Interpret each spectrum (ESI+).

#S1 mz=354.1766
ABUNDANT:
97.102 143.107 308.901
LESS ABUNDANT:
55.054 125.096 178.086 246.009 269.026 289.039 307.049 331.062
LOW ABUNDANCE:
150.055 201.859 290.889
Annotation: C14H28NO9+; most likely C14H24O9 as [M+NH4]+. No structure assigned. CE 25.

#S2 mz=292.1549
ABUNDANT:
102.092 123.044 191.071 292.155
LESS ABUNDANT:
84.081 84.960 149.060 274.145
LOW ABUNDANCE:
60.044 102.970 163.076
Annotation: Composition C16H22NO4+; not identified further. CE 30.

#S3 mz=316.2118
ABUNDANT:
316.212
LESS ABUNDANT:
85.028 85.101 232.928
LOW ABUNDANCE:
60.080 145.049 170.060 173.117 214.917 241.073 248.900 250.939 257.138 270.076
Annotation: Peaks explained: 257.138 C13H21O5+, 173.117 C9H17O3+, 145.049 C6H9O4+, 85.101 C6H13+, 85.028 C4H5O2+, 60.080 C3H10N+. Lipid: CAR 9:1;O (C16H29NO5, [M+H]+). CE 20.

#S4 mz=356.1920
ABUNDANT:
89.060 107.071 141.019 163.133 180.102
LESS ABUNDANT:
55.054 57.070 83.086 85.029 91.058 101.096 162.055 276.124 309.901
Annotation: Composition C14H30NO9+; not identified further. CE 30.

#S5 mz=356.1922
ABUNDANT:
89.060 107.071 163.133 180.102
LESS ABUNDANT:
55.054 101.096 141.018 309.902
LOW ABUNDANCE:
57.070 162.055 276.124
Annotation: Composition C14H30NO9+; not identified further. Likely class: Organooxygen compounds. CE 25.

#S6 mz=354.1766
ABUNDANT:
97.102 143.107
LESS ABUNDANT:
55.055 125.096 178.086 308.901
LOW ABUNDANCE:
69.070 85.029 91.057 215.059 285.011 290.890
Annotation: Peaks explained: 143.107 C8H15O2+, 97.102 C7H13+. C14H28NO9+; most likely C14H24O9 as [M+NH4]+. No structure assigned. CE 30.

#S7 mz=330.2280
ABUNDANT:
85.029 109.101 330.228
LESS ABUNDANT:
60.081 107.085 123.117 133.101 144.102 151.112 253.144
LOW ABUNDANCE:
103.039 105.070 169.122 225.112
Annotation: Lipid: CAR 10:1;O (C17H31NO5, [M+H]+). CE 25.

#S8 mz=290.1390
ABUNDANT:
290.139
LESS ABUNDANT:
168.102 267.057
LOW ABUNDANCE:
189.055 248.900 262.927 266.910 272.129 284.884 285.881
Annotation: C16H20NO4+; most likely C16H19NO4 as [M+H]+. No structure assigned. Likely class: Benzene and substituted derivatives. CE 15.
Candidates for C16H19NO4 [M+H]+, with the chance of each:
- Benzoylecgonine, CN1C2CCC1C(C(=O)O)C(OC(=O)c1ccccc1)C2 (0.41)
- Norcocaine, COC(=O)C1C2CCC(CC1OC(=O)c1ccccc1)N2 (0.05)
- not listed (0.54)

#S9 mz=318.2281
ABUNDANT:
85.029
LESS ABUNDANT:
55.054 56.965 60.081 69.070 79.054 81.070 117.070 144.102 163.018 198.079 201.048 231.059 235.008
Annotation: Lipid: CAR 9:0;O (C16H31NO5, [M+H]+). Only the carbons, unsaturation and extra oxygens of the chain are known. CE 50.

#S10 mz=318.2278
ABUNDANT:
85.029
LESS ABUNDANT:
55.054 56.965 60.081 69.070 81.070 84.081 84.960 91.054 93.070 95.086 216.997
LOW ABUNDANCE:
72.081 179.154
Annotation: Fragment formulas: 85.029 C4H5O2+, 69.070 C5H9+, 55.054 C4H7+. CAR 9:0;O, C16H31NO5, [M+H]+; acylcarnitine by its class-specific fragments. CE 60.

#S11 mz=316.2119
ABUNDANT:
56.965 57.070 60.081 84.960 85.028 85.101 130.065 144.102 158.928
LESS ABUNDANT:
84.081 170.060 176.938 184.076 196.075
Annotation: CAR 9:1;O, C16H29NO5, [M+H]+; acylcarnitine by its class-specific fragments. The places of the oxygens and of any double bond are not determined. CE 50.

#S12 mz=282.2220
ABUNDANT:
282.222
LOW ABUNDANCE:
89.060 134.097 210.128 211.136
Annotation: Composition C20H28N+; not identified further. CE 30.

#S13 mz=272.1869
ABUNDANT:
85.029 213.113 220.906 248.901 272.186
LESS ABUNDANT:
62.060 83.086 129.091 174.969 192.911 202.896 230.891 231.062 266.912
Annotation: Peaks explained: 213.113 C11H17O4+, 85.029 C4H5O2+, 83.086 C6H11+, 62.060 C2H8NO+. [M+H]+ of CAR 7:1, C14H25NO4 (rule-based lipid annotation). CE 20.

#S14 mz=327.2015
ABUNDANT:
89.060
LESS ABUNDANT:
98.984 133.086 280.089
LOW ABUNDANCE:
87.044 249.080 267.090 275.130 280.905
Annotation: Best structure, with high confidence: heptaethylene glycol, OCCOCCOCCOCCOCCOCCOCCO (C14H30O8, [M+H]+). Likely class: Organooxygen compounds. CE 40.
Candidates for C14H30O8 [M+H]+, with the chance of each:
- heptaethylene glycol, OCCOCCOCCOCCOCCOCCOCCO (0.96)
- not listed (0.04)

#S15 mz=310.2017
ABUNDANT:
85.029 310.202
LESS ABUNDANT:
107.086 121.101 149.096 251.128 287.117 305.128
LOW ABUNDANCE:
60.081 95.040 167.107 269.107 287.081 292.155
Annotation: Fragments: 251.128 C14H19O4+, 167.107 C10H15O2+, 149.096 C10H13O+, 121.101 C9H13+, 107.086 C8H11+, 85.029 C4H5O2+. Fragments are those of a acylcarnitine. Mass fits CAR 10:3, C17H27NO4, as [M+H]+. CE 20.

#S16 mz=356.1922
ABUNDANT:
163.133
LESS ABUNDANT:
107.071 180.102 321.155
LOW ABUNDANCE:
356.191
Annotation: C14H30NO9+; most likely C14H26O9 as [M+NH4]+. No structure assigned. Likely class: Organooxygen compounds. CE 10.
Candidates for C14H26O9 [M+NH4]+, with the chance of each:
- CCCCOCCOCCOC1OC(C(=O)O)C(O)C(O)C1O (in silico) (0.19)
- not listed (0.81)

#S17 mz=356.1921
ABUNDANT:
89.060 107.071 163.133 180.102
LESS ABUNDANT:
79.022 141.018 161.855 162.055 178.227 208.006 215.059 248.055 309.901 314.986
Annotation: Assigned ions: 180.102 C10H14NO2+, 163.133 C8H19O3+, 162.055 C9H8NO2+, 141.018 C6H5O4+, 107.071 C4H11O3+, 89.060 C4H9O2+. Composition C14H30NO9+; not identified further. CE 25.

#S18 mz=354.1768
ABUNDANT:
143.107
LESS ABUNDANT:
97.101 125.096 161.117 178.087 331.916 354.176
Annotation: C14H28NO9+; most likely C14H24O9 as [M+NH4]+. No structure assigned. CE 10.

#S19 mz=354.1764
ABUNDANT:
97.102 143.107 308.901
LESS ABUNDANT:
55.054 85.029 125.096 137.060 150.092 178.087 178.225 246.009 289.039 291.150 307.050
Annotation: C14H28NO9+; most likely C14H24O9 as [M+NH4]+. No structure assigned. CE 30.

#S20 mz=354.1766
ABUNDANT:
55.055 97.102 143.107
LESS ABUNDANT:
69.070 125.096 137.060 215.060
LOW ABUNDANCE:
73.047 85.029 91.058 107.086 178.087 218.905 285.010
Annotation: C14H28NO9+; most likely C14H24O9 as [M+NH4]+. No structure assigned. CE 40.

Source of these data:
Source given for the study: Homo sapiens
Dataset: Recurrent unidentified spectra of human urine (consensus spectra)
